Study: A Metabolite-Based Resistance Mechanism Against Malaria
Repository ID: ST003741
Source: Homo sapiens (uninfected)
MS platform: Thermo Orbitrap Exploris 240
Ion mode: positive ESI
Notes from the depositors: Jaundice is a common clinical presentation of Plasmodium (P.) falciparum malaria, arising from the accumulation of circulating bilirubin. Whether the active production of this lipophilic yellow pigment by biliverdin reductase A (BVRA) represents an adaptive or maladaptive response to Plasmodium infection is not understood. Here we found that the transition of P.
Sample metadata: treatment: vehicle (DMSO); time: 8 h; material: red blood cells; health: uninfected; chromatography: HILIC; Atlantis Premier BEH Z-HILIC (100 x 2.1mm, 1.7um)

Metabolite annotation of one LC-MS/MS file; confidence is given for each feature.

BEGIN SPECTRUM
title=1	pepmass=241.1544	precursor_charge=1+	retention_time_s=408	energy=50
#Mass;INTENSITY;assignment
58.0651;25;C3H8N+
70.0650;3;C4H8N+
84.0807;9;C5H10N+
98.0964;2;C6H12N+
128.1068;4;C7H14NO+
144.1020;1;C7H14NO2+
168.1015;1;
196.0968;5;C10H14NO3+
241.1546;100;C12H21N2O3+ (precursor)
END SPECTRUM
The ion is C12H21N2O3+. (p = 1.00).
Structure candidates, most likely first: N,N-dimethyl-prolyl-proline, C[N+]1(C)CCCC1C(=O)N1CCCC1C(=O)O as [M]+ (0.30) | CN(C)CCC=CC(=O)N1CCCC1C(=O)O as [M+H]+ (in silico) (0.03) | other (0.67)

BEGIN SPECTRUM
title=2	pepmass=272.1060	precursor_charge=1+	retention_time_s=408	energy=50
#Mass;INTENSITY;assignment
60.0807;26;C3H10N+
67.0416;17;
94.9105;3;
107.0603;51;C6H7N2+
108.0685;6;
125.0166;28;C5H5N2S+
126.0244;26;C5H6N2S+•
141.0481;10;C6H9N2S+
145.0018;3;
169.0428;100;C7H9N2OS+
185.0382;7;C7H9N2O2S+
185.1772;3;
228.1164;35;C10H18N3OS+
272.1047;5;C11H18N3O3S+ (precursor)
END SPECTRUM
The ion is C11H18N3O3S+. (p = 1.00)

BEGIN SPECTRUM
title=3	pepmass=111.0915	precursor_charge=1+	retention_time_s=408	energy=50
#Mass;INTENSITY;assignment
42.0336;1;C2H4N+
43.0543;1;C3H7+
70.0651;19;C4H8N+
111.0916;100;C6H11N2+ (precursor)
END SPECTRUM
The ion is C6H11N2+. (p = 0.99)

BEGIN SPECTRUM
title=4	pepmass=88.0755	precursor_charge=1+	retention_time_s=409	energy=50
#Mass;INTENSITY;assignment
43.0179;23;C2H3O+
43.0542;9;C3H7+
70.0651;63;C4H8N+
88.0756;100;C4H10NO+ (precursor)
END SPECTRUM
The ion is C4H10NO+. Possibly formed in the source. (p = 1.00)

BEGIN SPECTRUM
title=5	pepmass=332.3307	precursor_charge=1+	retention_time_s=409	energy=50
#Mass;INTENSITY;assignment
58.0650;44;C3H8N+
91.0541;100;C7H7+
240.2682;27;C16H34N+
332.3307;63;C23H42N+ (precursor)
END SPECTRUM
The ion is C23H42N+. (p = 1.00)

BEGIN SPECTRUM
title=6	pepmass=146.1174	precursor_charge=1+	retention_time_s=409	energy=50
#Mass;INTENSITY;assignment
43.0178;22;C2H3O+
45.0334;14;C2H5O+
60.0807;51;C3H10N+
72.0808;35;C4H10N+
84.0806;3;
86.0966;4;C5H12N+
87.0439;100;C4H7O2+
112.1123;6;
146.1176;77;C7H16NO2+ (precursor)
END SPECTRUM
The ion is C7H16NO2+. (p = 1.00)

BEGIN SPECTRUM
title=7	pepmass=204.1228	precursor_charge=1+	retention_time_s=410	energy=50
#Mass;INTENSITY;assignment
58.0652;9;C3H8N+
60.0808;13;C3H10N+
85.0284;100;C4H5O2+
100.0760;13;C5H10NO+
101.0797;11;
186.0938;7;
204.1238;17;C9H18NO4+ (precursor)
END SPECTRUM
The ion is C9H18NO4+. (p = 1.00)

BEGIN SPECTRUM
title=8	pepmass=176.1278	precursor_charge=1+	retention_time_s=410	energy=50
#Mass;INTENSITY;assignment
41.0384;3;C3H5+
43.0178;10;C2H3O+
43.0542;5;C3H7+
53.9406;2;
57.0336;4;C3H5O+
58.0649;5;C3H8N+
59.0731;3;
60.0807;45;C3H10N+
71.0490;22;C4H7O+
74.0088;2;
84.8653;2;
99.0438;12;C5H7O2+
102.0913;12;C5H12NO+
117.0545;50;C5H9O3+
176.1279;100;C8H18NO3+ (precursor)
END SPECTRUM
Level 3: related to the [M+H]+ ion of Carnitine, C[N+](C)(C)CC(O)CC(=O)[O-], with +CH2 (+14.0157 Da). Ion C8H18NO3+, neutral C8H17NO3. Most simply one more CH2 (methylated form or homolog), position undetermined.

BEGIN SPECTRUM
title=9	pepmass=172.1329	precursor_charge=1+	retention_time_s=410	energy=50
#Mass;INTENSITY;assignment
67.0543;100;C5H7+
98.1360;51;
109.1010;69;C8H13+
126.1016;67;
172.1329;67;C9H18NO2+ (precursor)
END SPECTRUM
The ion is C9H18NO2+. (p = 1.00)

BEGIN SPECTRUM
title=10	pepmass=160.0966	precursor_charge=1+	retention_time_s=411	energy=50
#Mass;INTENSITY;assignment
44.0494;2;C2H6N+
58.0650;5;C3H8N+
70.0650;1;
73.0283;1;
88.0756;17;C4H10NO+
100.0755;1;C5H10NO+
102.0547;1;C4H8NO2+
160.0966;100;C7H14NO3+ (precursor)
END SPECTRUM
The ion is C7H14NO3+. (p = 1.00)

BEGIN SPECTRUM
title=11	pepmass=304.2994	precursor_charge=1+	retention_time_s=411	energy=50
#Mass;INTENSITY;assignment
58.0650;36;C3H8N+
91.0541;100;C7H7+
212.2371;21;C14H30N+
304.2993;55;C21H38N+ (precursor)
END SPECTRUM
Benzododecinium, CCCCCCCCCCCC[N+](C)(C)Cc1ccccc1 or a close isomer (C21H38N, [M]+). (p = 0.97).
Structure candidates for C21H38N [M]+, most likely first: Benzododecinium, CCCCCCCCCCCC[N+](C)(C)Cc1ccccc1 (0.97) | other (0.03)

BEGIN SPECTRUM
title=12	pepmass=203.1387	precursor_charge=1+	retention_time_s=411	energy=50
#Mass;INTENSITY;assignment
58.0651;5;C3H8N+
72.0446;7;C3H6NO+
84.0806;4;
100.0755;100;C5H10NO+
112.1116;9;C7H14N+
126.0914;10;C7H12NO+
203.1384;10;C9H19N2O3+ (precursor)
END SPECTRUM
The ion is C9H19N2O3+. Class: Carboxylic acids and derivatives. (p = 1.00)

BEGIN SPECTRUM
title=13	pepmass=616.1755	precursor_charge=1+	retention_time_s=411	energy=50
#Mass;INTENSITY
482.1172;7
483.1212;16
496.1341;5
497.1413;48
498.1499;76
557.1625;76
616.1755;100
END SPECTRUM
No annotation.

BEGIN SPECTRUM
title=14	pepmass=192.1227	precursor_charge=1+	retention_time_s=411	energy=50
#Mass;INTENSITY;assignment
45.0335;34;C2H5O+
60.0807;22;C3H10N+
93.9340;13;
94.0556;16;
146.1176;20;C7H16NO2+
192.1229;100;C8H18NO4+ (precursor)
END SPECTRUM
The ion is C8H18NO4+. (p = 0.97)

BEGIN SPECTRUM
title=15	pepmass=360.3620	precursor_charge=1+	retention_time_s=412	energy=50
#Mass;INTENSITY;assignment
57.0344;46;
91.0542;100;C7H7+
130.0055;43;
360.3631;82;C25H46N+ (precursor)
END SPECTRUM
The ion is C25H46N+. (p = 0.95)

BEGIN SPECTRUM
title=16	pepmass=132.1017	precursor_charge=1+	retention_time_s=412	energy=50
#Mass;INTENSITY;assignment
44.0494;10;C2H6N+
45.0548;3;
69.0699;10;C5H9+
86.0963;100;C5H12N+
132.1022;3;C6H14NO2+ (precursor)
END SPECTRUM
The ion is C6H14NO2+. (p = 1.00)

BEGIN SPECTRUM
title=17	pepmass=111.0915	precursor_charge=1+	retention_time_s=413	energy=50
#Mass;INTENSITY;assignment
42.0338;1;C2H4N+
43.0541;1;C3H7+
60.9146;1;
70.0651;19;C4H8N+
111.0916;100;C6H11N2+ (precursor)
END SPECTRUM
The ion is C6H11N2+. (p = 0.99)

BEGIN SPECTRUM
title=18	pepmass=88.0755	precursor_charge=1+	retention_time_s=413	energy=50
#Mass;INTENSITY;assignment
43.0179;30;C2H3O+
44.0496;10;C2H6N+
70.0651;66;C4H8N+
88.0756;100;C4H10NO+ (precursor)
END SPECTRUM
The ion is C4H10NO+. Possibly formed in the source. (p = 1.00)
